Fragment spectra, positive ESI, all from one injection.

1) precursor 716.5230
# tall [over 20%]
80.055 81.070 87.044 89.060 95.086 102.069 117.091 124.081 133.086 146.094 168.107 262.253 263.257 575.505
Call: Fragments: 575.505 C37H67O4+, 262.253 C18H32N+, 117.091 C6H13O2+. phosphatidylethanolamine; PE 34:2; C39H74NO8P; [M+H]+. Sum composition; the individual chains are not resolved. Retention 6.4 min.

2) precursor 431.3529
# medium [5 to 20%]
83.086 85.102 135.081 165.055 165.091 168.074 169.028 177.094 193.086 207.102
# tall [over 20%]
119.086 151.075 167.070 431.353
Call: Composition C28H47O3+; not identified further. Retention 6.6 min.
Candidates for C28H46O3 [M+H]+, with the chance of each: CC(=CCC1=C(O)C(C)=C(C)C(=O)C1=O)CCCC(C)CCCC(C)CCCC(C)C (12%); CC1=C(C)C2=C(CCC(C)(CCCC(C)CCCC(C)CCCC(C)C)O2)C(=O)C1=O (3%); Cc1c(O)cc2c(c1C)OC(C)(CCCC(C)CCCC(C)CCCC(C)C)CC2=O (3%); other (82%)

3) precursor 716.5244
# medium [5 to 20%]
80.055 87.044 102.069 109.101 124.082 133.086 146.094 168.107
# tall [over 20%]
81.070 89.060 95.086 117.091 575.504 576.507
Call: [M+H]+ of PE 34:2, C39H74NO8P (rule-based lipid annotation). Sum composition; the individual chains are not resolved. Retention 6.1 min.

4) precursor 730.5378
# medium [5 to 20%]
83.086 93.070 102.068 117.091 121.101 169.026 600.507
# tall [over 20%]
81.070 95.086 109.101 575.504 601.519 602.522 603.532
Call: Fragment formulas: 601.519 C39H69O4+, 575.504 C37H67O4+, 95.086 C7H11+, 81.070 C6H9+. Composition C40H77NO8P+; not identified further. Likely class: Glycerophospholipids. Retention 6.1 min.

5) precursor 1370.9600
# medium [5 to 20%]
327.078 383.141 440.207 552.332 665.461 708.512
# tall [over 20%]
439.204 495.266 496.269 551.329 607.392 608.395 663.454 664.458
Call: No annotation. Retention 5.9 min.

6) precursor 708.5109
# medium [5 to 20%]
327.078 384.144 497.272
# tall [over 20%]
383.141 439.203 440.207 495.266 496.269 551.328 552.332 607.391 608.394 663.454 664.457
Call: No confident match or formula. Retention 5.9 min.

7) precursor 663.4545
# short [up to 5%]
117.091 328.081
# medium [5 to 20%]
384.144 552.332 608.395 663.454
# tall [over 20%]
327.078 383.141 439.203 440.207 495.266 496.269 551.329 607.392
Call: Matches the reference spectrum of Tris(2,4-di-tert-butylphenyl)phosphate. Formula C42H63O4P, ion [M+H]+, structure CC(C)(C)c1ccc(OP(=O)(Oc2ccc(C(C)(C)C)cc2C(C)(C)C)Oc2ccc(C(C)(C)C)cc2C(C)(C)C)c(C(C)(C)C)c1. Belongs to Organic acids and derivatives / Organic phosphoric acids and derivatives. May be an in-source fragment of scan 5. Retention 5.9 min.

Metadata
Organism: Zea mays
Mass spectrometer: Q-Exactive
Preparation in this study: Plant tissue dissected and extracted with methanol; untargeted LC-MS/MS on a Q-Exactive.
Extract: methanol
Material: corn plant tissue
Treatment: untreated control
Dataset: Corn-Bacillus Interaction V
Accession: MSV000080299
